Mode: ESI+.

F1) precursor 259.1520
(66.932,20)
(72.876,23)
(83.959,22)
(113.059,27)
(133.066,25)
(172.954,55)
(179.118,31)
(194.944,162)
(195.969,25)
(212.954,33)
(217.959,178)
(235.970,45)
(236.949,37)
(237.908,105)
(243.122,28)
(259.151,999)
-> Unknown. Retention time: 2.1 min.

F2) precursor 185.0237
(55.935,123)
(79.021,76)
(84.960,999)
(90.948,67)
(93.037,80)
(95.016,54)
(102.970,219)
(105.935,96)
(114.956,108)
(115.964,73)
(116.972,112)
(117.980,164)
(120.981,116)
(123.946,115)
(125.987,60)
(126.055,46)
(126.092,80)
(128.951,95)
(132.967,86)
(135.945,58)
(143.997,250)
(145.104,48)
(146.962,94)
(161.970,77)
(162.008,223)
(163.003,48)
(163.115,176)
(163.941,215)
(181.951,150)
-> Not annotated. Retention time: 1.4 min.

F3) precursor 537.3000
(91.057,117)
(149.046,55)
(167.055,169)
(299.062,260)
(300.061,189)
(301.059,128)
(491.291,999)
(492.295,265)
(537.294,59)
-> Not annotated. Retention time: 2.5 min.

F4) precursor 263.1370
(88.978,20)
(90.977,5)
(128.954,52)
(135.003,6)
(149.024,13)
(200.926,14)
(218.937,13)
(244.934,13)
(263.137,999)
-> No confident match or formula. Retention time: 0.3 min.

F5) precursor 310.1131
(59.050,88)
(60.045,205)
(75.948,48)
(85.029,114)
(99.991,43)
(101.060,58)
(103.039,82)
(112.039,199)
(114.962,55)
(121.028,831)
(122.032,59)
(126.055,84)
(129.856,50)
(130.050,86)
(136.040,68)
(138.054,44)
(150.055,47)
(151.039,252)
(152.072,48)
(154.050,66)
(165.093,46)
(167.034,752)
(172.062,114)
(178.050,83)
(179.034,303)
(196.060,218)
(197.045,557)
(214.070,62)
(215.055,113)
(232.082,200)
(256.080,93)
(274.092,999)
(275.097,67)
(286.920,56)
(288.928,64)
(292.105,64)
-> Level 2: N-acetylneuraminate | C11H19NO9 | [M+H]+ | CC(=O)NC1C(O)CC(O)(C(=O)O)OC1C(O)C(O)CO The spectrum does not separate it from Aceneuramic acid (CC(=O)NC(C(O)CC(=O)C(=O)O)C(O)C(O)C(O)CO). Belongs to Organic oxygen compounds / Organooxygen compounds. Retention time: 0.1 min.

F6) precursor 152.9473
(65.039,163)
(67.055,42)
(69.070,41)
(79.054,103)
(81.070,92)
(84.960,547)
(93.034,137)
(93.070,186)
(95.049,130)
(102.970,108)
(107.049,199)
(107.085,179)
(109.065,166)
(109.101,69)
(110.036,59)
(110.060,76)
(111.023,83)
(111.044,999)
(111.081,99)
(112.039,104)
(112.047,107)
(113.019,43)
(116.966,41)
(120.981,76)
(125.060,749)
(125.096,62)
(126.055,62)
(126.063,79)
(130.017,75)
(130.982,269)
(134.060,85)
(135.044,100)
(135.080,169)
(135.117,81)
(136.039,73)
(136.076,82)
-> No confident match or formula. Retention time: 0.4 min.

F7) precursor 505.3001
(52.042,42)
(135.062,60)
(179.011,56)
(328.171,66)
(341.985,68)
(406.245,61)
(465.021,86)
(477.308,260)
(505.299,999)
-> Unknown. Retention time: 2.3 min.

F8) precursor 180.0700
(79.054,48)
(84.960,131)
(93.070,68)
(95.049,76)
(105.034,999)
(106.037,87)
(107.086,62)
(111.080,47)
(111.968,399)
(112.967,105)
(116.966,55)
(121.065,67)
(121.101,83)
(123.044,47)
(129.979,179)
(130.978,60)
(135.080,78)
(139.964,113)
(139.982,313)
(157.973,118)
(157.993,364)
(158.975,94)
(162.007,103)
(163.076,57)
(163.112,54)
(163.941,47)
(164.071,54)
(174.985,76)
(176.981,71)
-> Unknown. Retention time: 0.2 min.

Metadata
Mass spectrometer: Q Exactive
Run type: blank
Method: Q Exactive, Vanquish, DDA, positive mode
Dataset: cyclic peptide 94NPD2 - positive mode
Keywords: gnps
